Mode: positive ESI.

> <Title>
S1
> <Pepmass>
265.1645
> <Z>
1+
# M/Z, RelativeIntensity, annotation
103.0747, 164, C5H11O2+ loss of C7H14O4
115.0757, 43, C6H11O2+ loss of C6H14O4
117.0913, 71, C6H13O2+ loss of C6H12O4
118.0940, 19, 
131.0698, 999, C6H11O3+ loss of C6H14O3
132.0722, 64, 
135.1024, 54, C6H15O3+ loss of C6H10O3
149.0833, 25, 
175.1324, 65, C9H19O3+ loss of C3H6O3
176.1377, 24, 
189.1117, 70, C9H17O4+ loss of C3H8O2
219.1571, 53, 
249.1096, 28, 
265.1639, 450, precursor
Assignment: Likely formula C12H24O6 ([M+H]+, ion C12H25O6+). It comes off at 2.9 min.
Chance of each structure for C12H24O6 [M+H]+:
CC(O)COC(C)COC(C)COC(C)C(=O)O (in silico), p=0.15
2-[2-(2-hydroxypropoxy)propoxy]propyl 2-hydroxypropanoate, CC(O)COC(C)COC(C)COC(=O)C(C)O, p=0.05
18-Crown-6, C1COCCOCCOCCOCCOCCO1, p=0.03
not listed, p=0.77

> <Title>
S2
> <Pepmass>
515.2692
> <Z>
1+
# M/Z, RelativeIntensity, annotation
89.0595, 135, C4H9O2+
103.0384, 999, C4H7O3+
133.0861, 343, C6H13O3+
147.0647, 181, C6H11O4+
181.0495, 317, C9H9O4+
191.0914, 227, C8H15O5+
235.1163, 293, C10H19O6+
253.1425, 175, C14H21O4+
285.1330, 411, 
385.2051, 138, C16H33O10+ loss of C6H10O3
411.2196, 162, C18H35O10+ loss of C4H8O3
439.2524, 467, C20H39O10+ loss of C2H4O3
440.2558, 141, 
469.2642, 397, C21H41O11+ loss of CH2O2
Assignment: Likely formula C22H42O13 ([M+H]+, ion C22H43O13+). Likely class: Carboxylic acids and derivatives. It comes off at 3.1 min.

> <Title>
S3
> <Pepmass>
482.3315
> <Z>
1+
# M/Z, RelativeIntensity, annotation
99.0801, 175, C6H11O+
115.0752, 87, C6H11O2+
117.0540, 86, C5H9O3+
117.0917, 53, C6H13O2+
157.1220, 999, C9H17O2+
158.1257, 122, 
175.1330, 118, C9H19O3+
215.1637, 349, C12H23O3+
233.1737, 60, C12H25O4+
251.1492, 96, C11H23O6+
291.1797, 73, C14H27O6+ loss of C9H21NO3
465.3061, 302, C23H45O9+ loss of NH3
466.3078, 86, 
482.3314, 858, precursor
Assignment: Likely formula C23H44O9 ([M+NH4]+, ion C23H48NO9+). It comes off at 5.2 min.
Chance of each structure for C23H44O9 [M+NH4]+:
C=CCOCC(C)OCC(C)OCC(C)OCC(C)OCC(C)OCC(C)OCC(=O)O (in silico), p=0.11
not listed, p=0.89

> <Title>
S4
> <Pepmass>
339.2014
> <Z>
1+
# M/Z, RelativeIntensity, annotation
103.0379, 427, C4H7O3+
103.0755, 83, C5H11O2+
107.0705, 208, C4H11O3+
117.0555, 261, C5H9O3+
117.0916, 999, C6H13O2+
119.0701, 211, C5H11O3+
147.0659, 449, C6H11O4+ loss of C9H20O4
165.0759, 295, C6H13O5+ loss of C9H18O3
175.1320, 275, C9H19O3+ loss of C6H12O5
205.1080, 290, C9H17O5+ loss of C6H14O3
223.1178, 656, C9H19O6+ loss of C6H12O2
281.1675, 105, 
323.1970, 90, 
339.2029, 558, precursor
Assignment: Likely formula C15H30O8 ([M+H]+, ion C15H31O8+). It comes off at 3.0 min.

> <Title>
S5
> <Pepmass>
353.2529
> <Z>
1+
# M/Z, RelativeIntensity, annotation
103.0746, 192, C5H11O2+
117.0908, 999, C6H13O2+
127.0737, 97, 
161.1172, 127, C8H17O3+ loss of C9H20O4
175.1330, 476, C9H19O3+ loss of C8H18O4
219.1561, 172, 
233.1770, 256, 
237.1683, 154, C11H25O5+ loss of C6H12O2
333.2051, 129, 
335.1940, 117, 
337.2131, 126, 
351.1762, 200, 
351.2160, 684, 
353.2525, 715, precursor
Assignment: Likely formula C17H36O7 ([M+H]+, ion C17H37O7+). It comes off at 3.6 min.

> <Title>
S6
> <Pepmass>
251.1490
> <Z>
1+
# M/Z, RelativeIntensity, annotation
103.0766, 71, 
117.0546, 999, C5H9O3+ loss of C6H14O3
117.0903, 749, C6H13O2+ loss of C5H10O4
125.0968, 74, C8H13O+ loss of C3H10O5
131.0690, 123, C6H11O3+ loss of C5H12O3
135.0666, 375, 
175.0953, 156, C8H15O4+ loss of C3H8O2
175.1370, 57, 
193.1065, 146, C8H17O5+ loss of C3H6O
205.1457, 80, 
215.1293, 100, 
217.1430, 187, 
233.1434, 130, 
251.1479, 732, precursor
Assignment: Likely formula C11H22O6 ([M+H]+, ion C11H23O6+). It comes off at 2.6 min.

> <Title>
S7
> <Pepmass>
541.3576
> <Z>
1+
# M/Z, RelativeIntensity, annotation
117.0547, 999, C5H9O3+
117.0904, 736, C6H13O2+
133.0863, 138, C6H13O3+
157.1260, 100, 
175.0978, 278, 
175.1332, 540, C9H19O3+
233.1381, 147, C11H21O5+
233.1749, 331, C12H25O4+
234.1772, 89, 
251.1510, 99, 
291.2219, 90, 
525.3606, 91, 
539.2650, 87, 
541.3517, 122, precursor
Assignment: The ion is C26H53O11+. It comes off at 4.8 min.

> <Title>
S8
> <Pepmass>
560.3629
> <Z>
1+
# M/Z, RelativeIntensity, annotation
103.0382, 75, C4H7O3+
117.0537, 95, C5H9O3+
117.0907, 158, C6H13O2+
131.0706, 89, C6H11O3+
175.1328, 112, C9H19O3+
207.1213, 83, C9H19O5+
233.1740, 120, C12H25O4+
253.1306, 73, C13H19NO4+•
311.1717, 87, C13H27O8+
369.2133, 72, C16H33O9+ loss of C9H21NO3
543.3368, 336, C25H51O12+ loss of NH3
544.3430, 81, 
558.3194, 49, 
560.3628, 999, precursor
Assignment: The ion is C25H54NO12+. It comes off at 3.9 min.

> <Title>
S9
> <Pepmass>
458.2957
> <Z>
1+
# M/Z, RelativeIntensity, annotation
103.0382, 244, C4H7O3+
117.0903, 321, C6H13O2+
133.0861, 115, C6H13O3+
163.0972, 109, C7H15O4+
175.1321, 263, C9H19O3+
209.1008, 131, C8H17O6+
233.1736, 199, C12H25O4+
249.1340, 88, C11H21O6+
267.1439, 198, C11H23O7+ loss of C9H21NO3
295.1342, 109, 
325.1830, 98, C14H29O8+ loss of C6H15NO2
441.2702, 999, C20H41O10+ loss of NH3
442.2736, 258, 
458.2958, 703, precursor
Assignment: Likely formula C20H40O10 ([M+NH4]+, ion C20H44NO10+). It comes off at 3.5 min.

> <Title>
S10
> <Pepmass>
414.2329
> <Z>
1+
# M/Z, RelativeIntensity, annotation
103.0387, 999, C4H7O3+
133.0862, 154, C6H13O3+
147.0657, 130, C6H11O4+
177.1138, 93, 
191.0911, 323, C8H15O5+
235.1173, 374, C10H19O6+ loss of C7H17NO4
253.1289, 103, C10H21O7+ loss of C7H15NO3
279.1438, 544, C12H23O7+ loss of C5H13NO3
297.1561, 243, 
321.1909, 209, C15H29O7+ loss of C2H7NO3
351.2016, 227, C16H31O8+ loss of CH5NO2
379.1987, 163, C17H31O9+ loss of H2O + NH3
397.2067, 178, C17H33O10+ loss of NH3
414.2354, 394, precursor
Assignment: The ion is C17H36NO10+. Likely class: Carboxylic acids and derivatives. It comes off at 3.0 min.

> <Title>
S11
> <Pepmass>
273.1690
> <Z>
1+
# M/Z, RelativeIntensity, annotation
111.0443, 71, C6H7O2+ loss of C8H18O3
153.1271, 56, C10H17O+ loss of C4H8O4
163.1118, 42, C11H15O+ loss of C3H10O4
181.1206, 94, 
191.1067, 96, C12H15O2+ loss of C2H10O3
195.1399, 80, 
196.1422, 37, 
209.1184, 87, C12H17O3+ loss of C2H8O2
227.1279, 320, C12H19O4+ loss of C2H6O
228.1317, 60, 
245.1426, 36, 
255.1576, 433, C14H23O4+ loss of H2O
256.1595, 51, 
273.1675, 999, precursor
Assignment: Likely formula C14H24O5 ([M+H]+, ion C14H25O5+). It comes off at 4.6 min.

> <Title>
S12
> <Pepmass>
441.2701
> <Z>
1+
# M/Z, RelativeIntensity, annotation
103.0389, 999, C4H7O3+
103.0750, 242, C5H11O2+
117.0912, 740, C6H13O2+
118.0942, 153, 
133.0841, 261, 
147.0658, 151, C6H11O4+
163.0961, 151, C7H15O4+
175.1325, 612, C9H19O3+
209.1033, 217, C8H17O6+
233.1724, 237, 
235.1203, 146, 
267.1447, 241, C11H23O7+ loss of C9H18O3
325.1848, 163, C14H29O8+ loss of C6H12O2
441.2671, 327, precursor
Assignment: Likely formula C20H40O10 ([M+H]+, ion C20H41O10+). It comes off at 3.5 min.

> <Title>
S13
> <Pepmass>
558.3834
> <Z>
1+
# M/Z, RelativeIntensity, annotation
117.0541, 909, C5H9O3+
117.0904, 400, C6H13O2+
131.0701, 584, C6H11O3+
175.0989, 167, C11H13NO+•
175.1334, 351, C9H19O3+
189.1115, 173, C9H17O4+
233.1397, 207, C11H21O5+
233.1730, 265, C12H25O4+
291.1803, 132, C14H27O6+
503.3185, 146, 
541.3572, 636, C26H53O11+ loss of NH3
542.3577, 209, 
556.3685, 541, 
558.3864, 999, precursor
Assignment: Likely formula C26H52O11 ([M+NH4]+, ion C26H56NO11+). It comes off at 4.8 min.

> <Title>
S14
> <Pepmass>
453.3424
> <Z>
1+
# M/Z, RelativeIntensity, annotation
100.1114, 23, C6H14N+
182.1534, 50, C11H20NO+
209.1654, 80, C12H21N2O+
210.1484, 112, C12H20NO2+
211.1527, 10, 
226.1904, 39, C12H24N3O+
227.1779, 12, C17H23+
228.1593, 16, C12H22NO3+
326.2820, 55, 
336.2278, 62, C18H30N3O3+ loss of C6H15NO
337.2301, 12, 
435.3311, 130, C24H43N4O3+ loss of H2O
436.3365, 45, 
453.3429, 999, precursor
Assignment: The ion is C24H45N4O4+. Likely class: Lactams. It comes off at 3.1 min.

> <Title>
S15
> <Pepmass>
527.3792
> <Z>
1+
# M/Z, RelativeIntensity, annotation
99.0800, 133, C6H11O+
117.0906, 999, C6H13O2+
131.0683, 129, 
133.0850, 126, C6H13O3+
157.1222, 376, C9H17O2+
161.1167, 179, C8H17O3+
175.1327, 779, C9H19O3+
176.1357, 122, 
215.1647, 110, C12H23O3+
219.1592, 185, C11H23O4+
233.1744, 477, C12H25O4+
291.2167, 144, C15H31O5+
511.3488, 143, C25H51O10+ loss of CH4
527.3808, 558, precursor
Assignment: Likely formula C26H54O10 ([M+H]+, ion C26H55O10+). Likely class: Organooxygen compounds. It comes off at 4.6 min.

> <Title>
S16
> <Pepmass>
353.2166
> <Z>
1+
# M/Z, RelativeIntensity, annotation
103.0384, 442, C4H7O3+
117.0547, 189, C5H9O3+
117.0902, 999, C6H13O2+
121.0484, 132, C4H9O4+
161.0815, 76, C7H13O4+ loss of C9H20O4
175.0954, 78, C8H15O4+ loss of C8H18O4
175.1320, 503, C9H19O3+ loss of C7H14O5
219.1208, 119, C10H19O5+ loss of C6H14O3
233.1760, 139, C12H25O4+ loss of C4H8O4
237.1317, 335, C10H21O6+ loss of C6H12O2
295.1720, 70, 
337.2148, 96, 
351.1815, 196, 
353.2149, 512, precursor
Assignment: Likely formula C16H32O8 ([M+H]+, ion C16H33O8+). It comes off at 3.3 min.

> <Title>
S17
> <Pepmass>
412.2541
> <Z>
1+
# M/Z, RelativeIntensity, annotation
103.0389, 254, C4H7O3+
133.0860, 70, C6H13O3+
143.1077, 55, C8H15O2+
147.0658, 93, C6H11O4+
175.0959, 50, C8H15O4+
191.0927, 109, C8H15O5+
251.1452, 60, 
279.1455, 130, 
297.1541, 302, C12H25O8+ loss of C6H13NO
337.1851, 129, C15H29O8+ loss of C3H9NO
395.2276, 629, C18H35O9+ loss of NH3
396.2334, 134, 
397.2777, 112, 
412.2544, 999, precursor
Assignment: The ion is C18H38NO9+. It comes off at 3.6 min.

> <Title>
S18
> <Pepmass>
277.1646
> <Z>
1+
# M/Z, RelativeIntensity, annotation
99.0800, 999, C6H11O+ loss of C7H14O5
103.0398, 742, C4H7O3+ loss of C9H18O3
115.0757, 228, C6H11O2+ loss of C7H14O4
117.0913, 138, C6H13O2+ loss of C7H12O4
121.0498, 141, C4H9O4+ loss of C9H16O2
157.1234, 840, C9H17O2+ loss of C4H8O4
158.1256, 104, 
161.0789, 134, 
175.1459, 68, 
179.0926, 184, C7H15O5+ loss of C6H10O
211.0762, 160, 
225.0935, 133, 
237.0942, 166, 
249.0942, 105, 
Assignment: Likely formula C13H24O6 ([M+H]+, ion C13H25O6+). It comes off at 3.6 min.

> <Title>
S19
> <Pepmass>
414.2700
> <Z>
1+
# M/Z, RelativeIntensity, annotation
103.0396, 166, C4H7O3+
117.0551, 59, C5H9O3+
117.0911, 334, C6H13O2+
133.0861, 77, C6H13O3+
147.0661, 52, C6H11O4+
167.0702, 147, C9H11O3+
175.1330, 339, C9H19O3+
205.1063, 85, C9H17O5+
223.1185, 139, C9H19O6+ loss of C9H21NO3
233.1744, 93, C12H25O4+ loss of C6H15NO5
281.1592, 94, C12H25O7+ loss of C6H15NO2
397.2442, 999, C18H37O9+ loss of NH3
398.2458, 200, 
414.2699, 296, precursor
Assignment: Likely formula C18H36O9 ([M+NH4]+, ion C18H40NO9+). It comes off at 3.4 min.

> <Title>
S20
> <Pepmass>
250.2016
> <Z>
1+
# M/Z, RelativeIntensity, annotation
99.0802, 202, C6H11O+ loss of C6H17NO3
100.0844, 16, 
101.0957, 33, 
115.0754, 34, 
117.0918, 154, C6H13O2+ loss of C6H15NO2
135.1035, 18, 
157.1221, 500, C9H17O2+ loss of C3H11NO2
158.1229, 41, 
175.1328, 60, C9H19O3+ loss of C3H9NO
215.1618, 20, 
233.1747, 999, C12H25O4+ loss of NH3
234.1783, 132, 
235.1795, 14, 
Assignment: Likely formula C12H24O4 ([M+NH4]+, ion C12H28NO4+). It comes off at 3.7 min.

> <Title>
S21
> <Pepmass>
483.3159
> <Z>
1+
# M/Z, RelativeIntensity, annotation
99.0812, 46, C6H11O+
117.0543, 999, C5H9O3+
117.0908, 391, C6H13O2+
157.1215, 118, C9H17O2+
175.0961, 372, C8H15O4+
175.1326, 360, C9H19O3+
176.1354, 43, 
215.1644, 53, C12H23O3+
233.1388, 184, C11H21O5+
233.1735, 177, C12H25O4+
291.1803, 90, C14H27O6+ loss of C9H20O4
309.1890, 48, C14H29O7+ loss of C9H18O3
467.2863, 49, C22H43O10+ loss of CH4
483.3172, 192, precursor
Assignment: Likely formula C23H46O10 ([M+H]+, ion C23H47O10+). It comes off at 4.3 min.
Chance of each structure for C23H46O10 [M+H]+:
CC(O)COC(C)COC(C)COC(C)COC(C)COC(C)COC(C)COCC(=O)O (in silico), p=0.06
CC(CO)OCC(C)OCC(C)OCC(C)OCC(C)OCC(C)OCC(C)OCC(=O)O (in silico), p=0.04
not listed, p=0.90

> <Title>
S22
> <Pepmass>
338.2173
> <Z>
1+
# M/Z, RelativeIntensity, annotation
87.0439, 43, C4H7O2+
99.0796, 370, C6H11O+
101.0959, 78, C6H13O+
103.0384, 104, C4H7O3+
147.0652, 116, C6H11O4+ loss of C9H21NO3
157.1225, 999, C9H17O2+ loss of C6H15NO5
158.1250, 110, 
165.0730, 45, 
205.1093, 204, C12H15NO2+•
223.1164, 243, C9H19O6+ loss of C6H13NO
263.1496, 149, C12H23O6+ loss of C3H9NO
321.1897, 926, C15H29O7+ loss of NH3
322.1944, 140, 
338.2170, 352, 
Assignment: The ion is C15H32NO7+. It comes off at 3.7 min.

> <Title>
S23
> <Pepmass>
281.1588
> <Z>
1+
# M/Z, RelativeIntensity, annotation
103.0380, 649, C4H7O3+ loss of C8H18O4
107.0697, 333, C4H11O3+ loss of C8H14O4
117.0914, 729, C6H13O2+ loss of C6H12O5
119.0701, 583, C5H11O3+ loss of C7H14O4
147.0648, 619, C6H11O4+ loss of C6H14O3
165.0751, 999, C6H13O5+ loss of C6H12O2
177.1144, 166, 
205.1087, 316, 
223.1170, 400, C9H19O6+ loss of C3H6O
244.1263, 249, 
245.1312, 179, 
262.1401, 215, 
263.1439, 242, 
281.1588, 895, precursor
Assignment: Likely formula C12H24O7 ([M+H]+, ion C12H25O7+). It comes off at 2.5 min.

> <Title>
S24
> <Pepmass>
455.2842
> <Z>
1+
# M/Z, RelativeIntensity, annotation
103.0392, 264, C4H7O3+
117.0904, 888, C6H13O2+
118.0948, 144, 
147.0647, 212, C6H11O4+
163.1134, 119, 
165.0773, 151, 
175.1338, 999, C9H19O3+
205.1086, 181, 
227.1269, 471, C12H19O4+
233.1740, 314, C12H25O4+
281.1617, 114, 
453.2456, 138, 
453.2819, 444, 
455.2823, 436, precursor
Assignment: Likely formula C21H42O10 ([M+H]+, ion C21H43O10+). It comes off at 3.8 min.

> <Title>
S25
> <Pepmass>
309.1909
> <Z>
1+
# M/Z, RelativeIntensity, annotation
77.0582, 35, 
117.0541, 999, C5H9O3+ loss of C9H20O4
117.0901, 701, C6H13O2+ loss of C8H16O5
118.0581, 60, 
131.0695, 73, C6H11O3+ loss of C8H18O4
135.0654, 52, C5H11O4+ loss of C9H18O3
175.0975, 245, C8H15O4+ loss of C6H14O3
175.1324, 277, C9H19O3+ loss of C5H10O4
193.1062, 117, C8H17O5+ loss of C6H12O2
233.1397, 52, C11H21O5+ loss of C3H8O2
251.1511, 42, 
293.2089, 37, 
307.1497, 110, 
309.1911, 429, precursor
Assignment: Likely formula C14H28O7 ([M+H]+, ion C14H29O7+). It comes off at 3.2 min.

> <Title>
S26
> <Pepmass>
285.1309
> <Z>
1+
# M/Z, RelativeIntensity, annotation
123.1163, 5, 
125.0614, 5, 
141.0889, 6, 
209.1123, 5, 
213.1091, 185, C9H18NaO4+ loss of C3H4O2
214.1114, 27, 
215.1247, 96, C9H20NaO4+ loss of C3H2O2
225.1095, 5, 
251.1303, 5, 
265.1429, 10, 
266.1651, 10, 
267.1687, 59, 
283.1492, 6, 
285.1309, 999, precursor
Assignment: Likely formula C12H22O6 ([M+Na]+, ion C12H22NaO6+). Likely class: Carboxylic acids and derivatives. It comes off at 2.9 min.

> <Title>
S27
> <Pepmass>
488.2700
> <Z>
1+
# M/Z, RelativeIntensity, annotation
103.0388, 465, C4H7O3+
133.0865, 89, C6H13O3+
147.0645, 94, C6H11O4+
191.0911, 118, C8H15O5+
235.1188, 97, C10H19O6+
279.1459, 57, 
341.1800, 77, C14H29O9+ loss of C6H13NO3
367.1959, 121, C16H31O9+ loss of C4H11NO3
395.2293, 126, C18H35O9+ loss of C2H7NO3
425.2386, 238, C19H37O10+ loss of CH5NO2
426.2394, 62, 
453.2346, 57, C20H37O11+ loss of H2O + NH3
471.2399, 128, C20H39O12+ loss of NH3
488.2701, 999, precursor
Assignment: Likely formula C20H38O12 ([M+NH4]+, ion C20H42NO12+). Likely class: Carboxylic acids and derivatives. It comes off at 3.0 min.

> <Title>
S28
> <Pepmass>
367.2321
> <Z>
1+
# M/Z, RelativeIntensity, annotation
99.0770, 25, 
117.0541, 999, C5H9O3+
117.0900, 303, C6H13O2+
118.0572, 49, 
131.0700, 57, 
135.0642, 41, 
175.0957, 310, C8H15O4+ loss of C9H20O4
175.1317, 185, C9H19O3+ loss of C8H16O5
233.1384, 78, C11H21O5+ loss of C6H14O3
233.1757, 45, 
251.1510, 52, 
309.1876, 25, 
365.1945, 39, 
367.2296, 274, precursor
Assignment: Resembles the [M+H]+ spectrum of PPG (5) (CC(O)COC(C)COC(C)COC(C)COC(C)CO, m/z 309.2272); the precursor differs by +C2H2O2. Formula C17H34O8, [M+H]+. The scaffold is a hypothesis. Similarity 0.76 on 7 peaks. It comes off at 3.6 min.

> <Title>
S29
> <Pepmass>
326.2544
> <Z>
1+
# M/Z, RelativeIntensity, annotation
115.0747, 10, 
117.0913, 266, C6H13O2+
118.0955, 14, 
131.0708, 12, 
135.1011, 11, 
175.1331, 146, C9H19O3+ loss of C6H17NO3
176.1375, 15, 
193.1444, 34, 
233.1752, 41, C12H25O4+ loss of C3H11NO2
251.1867, 20, 
309.2280, 999, C15H33O6+ loss of NH3
310.2313, 167, 
311.2325, 16, 
Assignment: Likely formula C15H32O6 ([M+NH4]+, ion C15H36NO6+). Likely class: Organooxygen compounds. It comes off at 3.4 min.
Chance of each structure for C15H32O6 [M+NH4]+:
OCCCOCCCOCCCOCCCOCCCO, p=0.35
PPG (5), CC(O)COC(C)COC(C)COC(C)COC(C)CO, p=0.14
CC(O)COCC(C)OC(C)COCC(C)OC(C)CO, p=0.05
not listed, p=0.46

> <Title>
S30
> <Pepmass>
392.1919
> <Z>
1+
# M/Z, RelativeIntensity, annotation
137.0597, 22, 
146.0797, 20, 
172.0597, 35, 
173.0688, 26, 
181.0471, 16, 
188.0607, 22, 
189.0897, 19, 
219.1022, 30, 
260.1498, 999, C13H18N5O+ loss of C5H8O4
261.1538, 122, 
262.1566, 24, 
361.1655, 25, 
390.1980, 16, 
392.1924, 475, precursor
Assignment: Likely formula C18H25N5O5 ([M+H]+, ion C18H26N5O5+). Likely class: Purine nucleosides. It comes off at 3.0 min.
Chance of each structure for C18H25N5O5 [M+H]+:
CCCCCC(O)c1cnc2c3ncn(C4OC(CO)C(O)C4O)c3ncn12 (in silico), p=0.19
CCCCCC(O)C#Cc1nc(N)c2ncn(C3OC(CO)C(O)C3O)c2n1, p=0.12
not listed, p=0.69

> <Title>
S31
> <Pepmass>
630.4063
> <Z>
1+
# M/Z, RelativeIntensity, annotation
99.0806, 30, C6H11O+
103.0384, 40, C4H7O3+
115.0753, 28, C6H11O2+
117.0907, 90, C6H13O2+
133.0853, 44, C6H13O3+
157.1223, 149, C9H17O2+
158.1237, 21, 
175.1329, 99, C9H19O3+
215.1657, 34, C15H21N+•
233.1738, 67, C12H25O4+
291.2129, 28, 
341.1798, 23, C14H29O9+
399.2216, 40, C17H35O10+
630.4060, 999, precursor
Assignment: The ion is C29H60NO13+. It comes off at 4.7 min.

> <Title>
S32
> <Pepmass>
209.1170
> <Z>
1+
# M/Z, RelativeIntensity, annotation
99.0430, 472, C5H7O2+ loss of C7H10O
107.0476, 171, 
109.0636, 276, C7H9O+ loss of C5H8O2
111.0418, 291, 
135.1152, 171, 
149.0627, 370, 
155.0884, 187, 
163.1112, 421, C11H15O+ loss of CH2O2
173.0947, 630, C12H13O+ loss of 2 H2O
177.0559, 226, 
191.1071, 999, C12H15O2+ loss of H2O
191.1481, 217, 
193.1324, 194, 
209.1158, 909, precursor
Assignment: The ion is C12H17O3+. It comes off at 3.3 min.

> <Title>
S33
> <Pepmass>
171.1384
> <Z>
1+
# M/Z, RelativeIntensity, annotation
83.0816, 17, 
83.0951, 20, 
85.0282, 16, 
97.1003, 356, C7H13+ loss of C3H6O2
98.1070, 35, 
107.0862, 75, C8H11+ loss of C2H8O2
123.0821, 13, 
125.0961, 784, C8H13O+ loss of C2H6O
126.0989, 59, 
143.1068, 19, 
153.0872, 43, 
154.1006, 27, 
155.1017, 14, 
171.1373, 999, precursor
Assignment: Likely formula C10H18O2 ([M+H]+, ion C10H19O2+). It comes off at 4.4 min.

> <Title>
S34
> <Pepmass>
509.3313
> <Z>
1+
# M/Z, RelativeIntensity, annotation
99.0805, 389, C6H11O+
101.0953, 46, C6H13O+
103.0388, 77, C4H7O3+
115.0747, 127, C6H11O2+
117.0908, 87, C6H13O2+
157.1219, 999, C9H17O2+
158.1264, 59, 
161.0810, 41, C7H13O4+
175.1331, 70, C9H19O3+
215.1645, 272, C12H23O3+
219.1237, 44, C10H19O5+
233.1719, 49, 
237.1324, 53, C10H21O6+
295.1744, 52, C13H27O7+
Assignment: Likely formula C25H48O10 ([M+H]+, ion C25H49O10+). It comes off at 5.2 min.

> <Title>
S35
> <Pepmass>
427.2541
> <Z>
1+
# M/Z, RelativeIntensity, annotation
103.0387, 629, C4H7O3+
117.0534, 217, C5H9O3+
117.0917, 535, C6H13O2+
133.0840, 242, 
147.0656, 198, C6H11O4+
175.1326, 422, C9H19O3+
183.0984, 164, 
207.1232, 427, C9H19O5+
235.1156, 244, C10H19O6+ loss of C9H20O4
253.1288, 999, C10H21O7+ loss of C9H18O3
311.1699, 458, C13H27O8+ loss of C6H12O2
369.2075, 166, 
425.2521, 218, 
427.2568, 584, precursor
Assignment: Likely formula C19H38O10 ([M+H]+, ion C19H39O10+). It comes off at 3.3 min.

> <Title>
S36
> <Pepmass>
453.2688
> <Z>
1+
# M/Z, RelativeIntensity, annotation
99.0797, 542, C6H11O+
103.0381, 941, C4H7O3+
117.0908, 475, C6H13O2+
157.1220, 999, C9H17O2+
158.1246, 198, 
175.1327, 284, C9H19O3+
191.0906, 266, C8H15O5+
235.1156, 219, C10H19O6+
251.1638, 223, 
279.1429, 257, C12H23O7+ loss of C9H18O3
297.1543, 587, C12H25O8+ loss of C9H16O2
337.1880, 230, C15H29O8+ loss of C6H12O2
451.2633, 509, 
453.2661, 461, 
Assignment: The ion is C21H41O10+. It comes off at 4.0 min.

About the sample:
Acquired on: maXis
Study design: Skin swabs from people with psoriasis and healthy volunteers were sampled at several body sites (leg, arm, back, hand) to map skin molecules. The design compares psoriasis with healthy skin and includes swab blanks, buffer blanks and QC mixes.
Run type: blank
Dataset: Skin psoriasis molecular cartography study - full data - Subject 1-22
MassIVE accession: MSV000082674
